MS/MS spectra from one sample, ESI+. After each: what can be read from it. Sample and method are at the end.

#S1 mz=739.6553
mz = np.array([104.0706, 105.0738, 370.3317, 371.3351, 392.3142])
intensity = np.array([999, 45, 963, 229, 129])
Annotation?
Ion formula C44H87N2O6+; adduct and structure open. Retention 16.7 min.
Assigned peaks: 104.0706: C4H10NO2+; 370.3317: C22H44NO3+; 392.3142: C24H42NO3+

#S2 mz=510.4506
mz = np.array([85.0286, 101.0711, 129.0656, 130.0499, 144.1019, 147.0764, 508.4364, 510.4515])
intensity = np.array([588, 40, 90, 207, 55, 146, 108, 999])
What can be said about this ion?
Ion formula C31H60NO4+; adduct and structure open. Retention 17.1 min.
Assigned peaks: 85.0286: C4H5O2+; 130.0499: C5H8NO3+; 144.1019: C7H14NO2+; 510.4515: precursor

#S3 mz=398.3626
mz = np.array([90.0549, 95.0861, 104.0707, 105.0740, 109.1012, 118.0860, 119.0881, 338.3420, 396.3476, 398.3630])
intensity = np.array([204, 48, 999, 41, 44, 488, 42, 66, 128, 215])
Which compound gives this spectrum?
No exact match. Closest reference: FA 20:1 amide of valine ([M+H]+ 410.3629), shifted by -12.0000 (-C). Formula C24H47NO3, [M+H]+. The formula is firmer than the structure. Retention 17.0 min.
Assigned peaks: 95.0861: C7H11+; 104.0707: C4H10NO2+; 109.1012: C8H13+; 118.0860: C5H12NO2+; 398.3630: precursor

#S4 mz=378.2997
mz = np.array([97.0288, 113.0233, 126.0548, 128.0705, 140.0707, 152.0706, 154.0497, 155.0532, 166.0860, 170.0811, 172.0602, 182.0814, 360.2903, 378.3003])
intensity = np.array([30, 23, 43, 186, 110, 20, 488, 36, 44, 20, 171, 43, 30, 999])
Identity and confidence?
Ion formula C23H40NO3+; adduct and structure open. Class: Pyrrolidines. Retention 16.7 min.
Assigned peaks: 97.0288: C5H5O2+; 113.0233: C5H5O3+; 126.0548: C6H8NO2+; 128.0705: C6H10NO2+; 140.0707: C7H10NO2+; 152.0706: C8H10NO2+; 154.0497: C7H8NO3+; 166.0860: C9H12NO2+; 170.0811: C8H12NO3+; 182.0814: C9H12NO3+ (loss of C14H28); 360.2903: C23H38NO2+ (loss of H2O); 378.3003: precursor

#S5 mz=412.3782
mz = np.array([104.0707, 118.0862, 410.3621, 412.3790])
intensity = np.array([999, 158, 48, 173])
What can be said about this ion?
C25H50NO3+; most likely C25H49NO3 as [M+H]+. No structure assigned. Class: Carboxylic acids and derivatives. Retention 17.4 min.
Assigned peaks: 104.0707: C4H10NO2+; 118.0862: C5H12NO2+; 412.3790: precursor

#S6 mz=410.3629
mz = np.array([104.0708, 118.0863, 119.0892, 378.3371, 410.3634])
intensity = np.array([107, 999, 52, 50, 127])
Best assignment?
C25H48NO3+; most likely C25H47NO3 as [M+H]+. No structure assigned. Retention 17.3 min.
Assigned peaks: 104.0708: C4H10NO2+; 118.0863: C5H12NO2+; 378.3371: C24H44NO2+ (loss of CH4O); 410.3634: precursor

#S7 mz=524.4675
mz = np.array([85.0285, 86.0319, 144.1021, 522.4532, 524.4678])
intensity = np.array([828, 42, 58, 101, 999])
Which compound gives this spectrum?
Ion formula C32H62NO4+; adduct and structure open. Retention 17.4 min.
Assigned peaks: 85.0285: C4H5O2+; 144.1021: C7H14NO2+; 524.4678: precursor

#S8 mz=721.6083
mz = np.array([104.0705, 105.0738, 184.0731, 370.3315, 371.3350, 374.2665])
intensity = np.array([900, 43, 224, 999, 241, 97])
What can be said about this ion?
No confident match or formula. Retention 16.7 min.

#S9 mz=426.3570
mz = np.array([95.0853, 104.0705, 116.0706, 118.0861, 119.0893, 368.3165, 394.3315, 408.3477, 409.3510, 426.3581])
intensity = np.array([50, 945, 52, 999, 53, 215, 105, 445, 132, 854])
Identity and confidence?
Ion formula C25H48NO4+; adduct and structure open. Retention 15.8 min.
Assigned peaks: 95.0853: C7H11+; 104.0705: C4H10NO2+; 116.0706: C5H10NO2+; 118.0861: C5H12NO2+; 368.3165: C22H42NO3+ (loss of C3H6O); 394.3315: C24H44NO3+ (loss of CH4O); 408.3477: C25H46NO3+ (loss of H2O); 426.3581: precursor

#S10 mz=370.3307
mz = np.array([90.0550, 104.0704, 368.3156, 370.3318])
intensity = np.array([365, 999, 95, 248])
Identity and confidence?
C22H44NO3+; most likely C22H43NO3 as [M+H]+. No structure assigned. Retention 15.8 min.
Assigned peaks: 90.0550: C3H8NO2+; 104.0704: C4H10NO2+; 370.3318: precursor

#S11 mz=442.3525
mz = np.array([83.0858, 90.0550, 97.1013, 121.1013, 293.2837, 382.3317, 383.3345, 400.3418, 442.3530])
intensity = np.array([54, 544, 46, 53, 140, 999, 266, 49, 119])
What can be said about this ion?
C25H48NO5+; most likely C25H47NO5 as [M+H]+. No structure assigned. Retention 16.1 min.
Assigned peaks: 83.0858: C6H11+; 90.0550: C3H8NO2+; 97.1013: C7H13+; 121.1013: C9H13+; 293.2837: C20H37O+ (loss of C5H11NO4); 382.3317: C23H44NO3+ (loss of C2H4O2); 400.3418: C23H46NO4+ (loss of C2H2O); 442.3530: precursor
Possible structures for C25H47NO5 [M+H]+ (probability): CCCCCCCCCCCCCCCCCC(CC(=O)NC(C)C(=O)O)OC(C)=O (in silico), p=16%; something else, p=84%

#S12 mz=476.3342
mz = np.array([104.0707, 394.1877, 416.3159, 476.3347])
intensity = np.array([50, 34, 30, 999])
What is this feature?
Ion formula C26H47NNaO5+; adduct and structure open. Another ion of the same compound would help confirm this. Retention 16.2 min.
Assigned peaks: 104.0707: C4H10NO2+; 416.3159: C26H42NO3+ (loss of H5NaO2); 476.3347: precursor

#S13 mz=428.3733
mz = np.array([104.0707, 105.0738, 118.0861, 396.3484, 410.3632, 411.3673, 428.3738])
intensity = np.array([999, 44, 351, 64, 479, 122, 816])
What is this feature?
Ion formula C25H50NO4+; adduct and structure open. Retention 16.9 min.
Assigned peaks: 104.0707: C4H10NO2+; 118.0861: C5H12NO2+; 396.3484: C24H46NO3+ (loss of CH4O); 410.3632: C25H48NO3+ (loss of H2O); 428.3738: precursor

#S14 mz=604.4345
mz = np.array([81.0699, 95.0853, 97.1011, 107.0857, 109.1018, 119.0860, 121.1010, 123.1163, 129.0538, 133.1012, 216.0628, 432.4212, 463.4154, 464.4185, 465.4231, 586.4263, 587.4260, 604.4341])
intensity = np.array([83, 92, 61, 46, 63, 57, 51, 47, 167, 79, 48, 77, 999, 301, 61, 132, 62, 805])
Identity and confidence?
Ion formula C32H63NO7P+; adduct and structure open. Retention 17.4 min.
Assigned peaks: 81.0699: C6H9+; 95.0853: C7H11+; 97.1011: C7H13+; 107.0857: C8H11+; 109.1018: C8H13+; 119.0860: C9H11+; 121.1010: C9H13+; 123.1163: C9H15+; 129.0538: C6H9O3+; 133.1012: C10H13+; 216.0628: C5H15NO6P+; 432.4212: C29H54NO+ (loss of C3H9O6P); 463.4154: C30H55O3+ (loss of C2H8NO4P); 604.4341: precursor

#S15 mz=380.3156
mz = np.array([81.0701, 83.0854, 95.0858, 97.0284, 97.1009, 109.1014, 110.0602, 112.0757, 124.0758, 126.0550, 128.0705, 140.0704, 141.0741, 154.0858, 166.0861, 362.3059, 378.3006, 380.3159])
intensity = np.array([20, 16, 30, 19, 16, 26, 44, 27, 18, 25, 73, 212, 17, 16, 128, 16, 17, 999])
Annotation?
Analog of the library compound (CCCCCCCCCCCCCCCC(=O)c1c(O)c(C)n(C)c1O); mass difference +14.0157, +CH2. That gives C23H41NO3 ([M+H]+). Suggests one more CH2 (methylated form or homolog). The formula is firmer than the structure. Retention 17.6 min.
Assigned peaks: 81.0701: C6H9+; 83.0854: C6H11+; 95.0858: C7H11+; 97.0284: C5H5O2+; 97.1009: C7H13+; 109.1014: C8H13+; 110.0602: C6H8NO+; 112.0757: C6H10NO+; 124.0758: C7H10NO+; 126.0550: C6H8NO2+; 128.0705: C6H10NO2+; 140.0704: C7H10NO2+; 154.0858: C8H12NO2+; 166.0861: C9H12NO2+; 362.3059: C23H40NO2+ (loss of H2O); 380.3159: precursor

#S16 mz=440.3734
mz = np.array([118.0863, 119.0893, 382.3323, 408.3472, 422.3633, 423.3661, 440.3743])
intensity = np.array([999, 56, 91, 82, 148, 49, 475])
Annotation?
Ion formula probably C26H50NO4+. Class: Carboxylic acids and derivatives. Retention 16.3 min.
Assigned peaks: 118.0863: C5H12NO2+; 382.3323: C23H44NO3+ (loss of C3H6O); 408.3472: C25H46NO3+ (loss of CH4O); 422.3633: C26H48NO3+ (loss of H2O); 440.3743: precursor

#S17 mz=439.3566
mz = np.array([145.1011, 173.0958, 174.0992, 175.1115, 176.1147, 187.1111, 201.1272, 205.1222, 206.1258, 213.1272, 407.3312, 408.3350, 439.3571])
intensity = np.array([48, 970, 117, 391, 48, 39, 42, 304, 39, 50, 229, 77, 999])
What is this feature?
Ion formula C30H47O2+; adduct and structure open. Retention 17.3 min.
Assigned peaks: 145.1011: C11H13+; 173.0958: C12H13O+; 175.1115: C12H15O+; 187.1111: C13H15O+; 201.1272: C14H17O+; 205.1222: C13H17O2+; 213.1272: C15H17O+; 407.3312: C29H43O+ (loss of CH4O); 439.3571: precursor
Possible structures for C30H46O2 [M+H]+ (probability): COC1CCC2(C)C(=CC(=O)C3=C2CCC2(C)C3CCC2C(C)CCC(C)C2CC2C)C1 (in silico), p=8%; CCC(C=CC(C)C1CCC2C3=C(CCC21C)C1(C)CCC(OC)CC1=CC3=O)C(C)C (in silico), p=3%; something else, p=89%

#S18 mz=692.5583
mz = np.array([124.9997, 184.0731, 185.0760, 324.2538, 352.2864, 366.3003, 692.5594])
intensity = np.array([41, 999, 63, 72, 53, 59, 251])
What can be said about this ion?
ether phosphatidylcholine; PC O-30:0; C38H78NO7P; [M+H]+. Sum composition; the individual chains are not resolved. Retention 17.4 min.
Assigned peaks: 124.9997: C2H6O4P+; 184.0731: C5H15NO4P+; 324.2538: C19H34NO3+; 366.3003: C22H40NO3+; 692.5594: precursor

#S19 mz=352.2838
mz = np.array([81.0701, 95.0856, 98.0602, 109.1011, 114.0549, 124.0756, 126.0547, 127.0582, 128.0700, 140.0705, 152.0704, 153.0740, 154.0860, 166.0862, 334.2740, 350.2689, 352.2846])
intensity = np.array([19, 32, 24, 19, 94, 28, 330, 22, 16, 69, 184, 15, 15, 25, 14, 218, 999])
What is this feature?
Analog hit: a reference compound | CCCCCCCCCCCCCC(=O)c1c(O)c(C)n(C)c1O | [M+H]+ | delta +14.0157 | +CH2. That gives C21H37NO3 ([M+H]+). Suggests one more CH2 (methylated form or homolog). Retention 16.4 min.
Assigned peaks: 81.0701: C6H9+; 95.0856: C7H11+; 98.0602: C5H8NO+; 109.1011: C8H13+; 114.0549: C5H8NO2+; 124.0756: C7H10NO+; 126.0547: C6H8NO2+; 128.0700: C6H10NO2+; 140.0705: C7H10NO2+; 152.0704: C8H10NO2+; 154.0860: C8H12NO2+ (loss of C13H26O); 166.0862: C9H12NO2+ (loss of C12H26O); 334.2740: C21H36NO2+ (loss of H2O); 352.2846: precursor

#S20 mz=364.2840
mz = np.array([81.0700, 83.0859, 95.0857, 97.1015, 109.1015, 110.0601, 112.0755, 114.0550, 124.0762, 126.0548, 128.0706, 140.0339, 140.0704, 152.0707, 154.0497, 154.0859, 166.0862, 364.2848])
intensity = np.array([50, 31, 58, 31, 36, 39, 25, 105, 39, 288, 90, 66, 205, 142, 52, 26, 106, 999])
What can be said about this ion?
C22H38NO3+; most likely C22H37NO3 as [M+H]+. No structure assigned. Retention 16.9 min.
Assigned peaks: 81.0700: C6H9+; 83.0859: C6H11+; 95.0857: C7H11+; 97.1015: C7H13+; 109.1015: C8H13+; 110.0601: C6H8NO+; 112.0755: C6H10NO+; 114.0550: C5H8NO2+; 124.0762: C7H10NO+; 126.0548: C6H8NO2+; 128.0706: C6H10NO2+; 140.0339: C6H6NO3+; 140.0704: C7H10NO2+; 152.0707: C8H10NO2+; 154.0497: C7H8NO3+; 154.0859: C8H12NO2+; 166.0862: C9H12NO2+ (loss of C13H26O); 364.2848: precursor

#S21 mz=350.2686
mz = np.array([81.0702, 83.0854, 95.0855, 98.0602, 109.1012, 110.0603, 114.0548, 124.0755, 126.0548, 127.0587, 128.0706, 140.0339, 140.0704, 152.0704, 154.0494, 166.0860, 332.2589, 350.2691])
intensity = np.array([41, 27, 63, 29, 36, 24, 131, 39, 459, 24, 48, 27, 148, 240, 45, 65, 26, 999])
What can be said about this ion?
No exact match. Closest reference: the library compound, CCCCCCCCCCCCCC(=O)c1c(O)c(C)n(C)c1O ([M+H]+ 338.2690), shifted by +12.0000 (+C). Ion C21H36NO3+, neutral C21H35NO3. Retention 16.3 min.
Assigned peaks: 81.0702: C6H9+; 83.0854: C6H11+; 95.0855: C7H11+; 98.0602: C5H8NO+; 109.1012: C8H13+; 110.0603: C6H8NO+; 114.0548: C5H8NO2+; 124.0755: C7H10NO+; 126.0548: C6H8NO2+; 128.0706: C6H10NO2+; 140.0339: C6H6NO3+; 140.0704: C7H10NO2+; 152.0704: C8H10NO2+ (loss of C13H26O); 154.0494: C7H8NO3+ (loss of C14H28); 166.0860: C9H12NO2+ (loss of C12H24O); 332.2589: C21H34NO2+ (loss of H2O); 350.2691: precursor

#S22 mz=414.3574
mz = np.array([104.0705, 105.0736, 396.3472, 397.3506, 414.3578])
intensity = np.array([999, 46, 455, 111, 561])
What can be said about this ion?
Ion formula C24H48NO4+; adduct and structure open. Retention 16.5 min.
Assigned peaks: 104.0705: C4H10NO2+; 396.3472: C24H46NO3+ (loss of H2O); 414.3578: precursor

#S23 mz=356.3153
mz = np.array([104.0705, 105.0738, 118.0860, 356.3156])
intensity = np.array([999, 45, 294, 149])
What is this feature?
Ion formula C21H42NO3+; adduct and structure open. Retention 15.8 min.
Assigned peaks: 104.0705: C4H10NO2+; 118.0860: C5H12NO2+; 356.3156: precursor

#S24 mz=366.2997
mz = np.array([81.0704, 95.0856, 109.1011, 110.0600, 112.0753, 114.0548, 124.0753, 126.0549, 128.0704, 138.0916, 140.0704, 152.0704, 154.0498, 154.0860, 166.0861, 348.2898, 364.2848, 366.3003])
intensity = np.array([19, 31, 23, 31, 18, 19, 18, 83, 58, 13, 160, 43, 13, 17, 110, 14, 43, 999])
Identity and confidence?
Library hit: CCCCCCCCCCCCCCCC(=O)c1c(O)c(C)n(C)c1O; C22H39NO3; [M+H]+. Branching and double-bond position are not determined by this spectrum. Retention 17.1 min.
Assigned peaks: 81.0704: C6H9+; 95.0856: C7H11+; 109.1011: C8H13+; 110.0600: C6H8NO+; 112.0753: C6H10NO+; 114.0548: C5H8NO2+; 124.0753: C7H10NO+; 126.0549: C6H8NO2+; 128.0704: C6H10NO2+; 138.0916: C8H12NO+; 140.0704: C7H10NO2+; 152.0704: C8H10NO2+; 154.0860: C8H12NO2+; 166.0861: C9H12NO2+; 348.2898: C22H38NO2+ (loss of H2O); 366.3003: precursor

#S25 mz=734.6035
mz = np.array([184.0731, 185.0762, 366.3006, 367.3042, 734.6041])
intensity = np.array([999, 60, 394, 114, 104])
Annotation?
Level 3: PC O-33:0 | C41H84NO7P | [M+H]+. Retention 17.4 min.
Assigned peaks: 184.0731: C5H15NO4P+; 366.3006: C22H40NO3+; 734.6041: precursor

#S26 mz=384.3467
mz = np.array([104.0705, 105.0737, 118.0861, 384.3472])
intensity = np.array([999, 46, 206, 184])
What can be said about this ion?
Ion formula C23H46NO3+; adduct and structure open. Class: Carboxylic acids and derivatives. Retention 17.0 min.
Assigned peaks: 104.0705: C4H10NO2+; 118.0861: C5H12NO2+; 384.3472: precursor

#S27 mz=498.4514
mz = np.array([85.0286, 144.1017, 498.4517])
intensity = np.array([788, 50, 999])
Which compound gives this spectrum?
acylcarnitine; CAR 23:0; C30H59NO4; [M+H]+. Retention 17.3 min.
Assigned peaks: 85.0286: C4H5O2+; 144.1017: C7H14NO2+; 498.4517: precursor

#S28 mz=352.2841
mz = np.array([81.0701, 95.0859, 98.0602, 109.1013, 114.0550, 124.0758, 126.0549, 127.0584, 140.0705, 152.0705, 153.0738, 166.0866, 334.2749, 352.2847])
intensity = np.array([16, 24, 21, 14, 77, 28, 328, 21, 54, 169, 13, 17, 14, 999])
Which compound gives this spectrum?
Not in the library, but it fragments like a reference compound (CCCCCCCCCCCCCC(=O)c1c(O)c(C)n(C)c1O) offset by +14.0157 = +CH2. Likely C21H37NO3, observed as [M+H]+. Suggests one more CH2 (methylated form or homolog). Retention 17.2 min.
Assigned peaks: 81.0701: C6H9+; 95.0859: C7H11+; 98.0602: C5H8NO+; 109.1013: C8H13+; 114.0550: C5H8NO2+; 124.0758: C7H10NO+; 126.0549: C6H8NO2+; 140.0705: C7H10NO2+; 152.0705: C8H10NO2+; 166.0866: C9H12NO2+ (loss of C12H26O); 334.2749: C21H36NO2+ (loss of H2O); 352.2847: precursor

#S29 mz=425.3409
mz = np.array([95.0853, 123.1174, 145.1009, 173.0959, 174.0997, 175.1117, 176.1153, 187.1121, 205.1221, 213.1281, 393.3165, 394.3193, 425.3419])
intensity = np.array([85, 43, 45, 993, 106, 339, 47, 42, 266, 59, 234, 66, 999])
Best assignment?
Ion formula probably C29H45O2+. Retention 16.7 min.
Assigned peaks: 95.0853: C7H11+; 123.1174: C9H15+; 145.1009: C11H13+; 173.0959: C12H13O+; 175.1117: C12H15O+; 187.1121: C13H15O+; 205.1221: C13H17O2+; 213.1281: C15H17O+; 393.3165: C28H41O+ (loss of CH4O); 425.3419: precursor

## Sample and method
Species: Melophlus (sponge)
Run details: material: frozen sponge tissue; method: C18 reversed phase, positive ESI, Bruker ImpactII Qq-TOF; setting: Guam; extract: dichloromethane-methanol (1:1)
Project: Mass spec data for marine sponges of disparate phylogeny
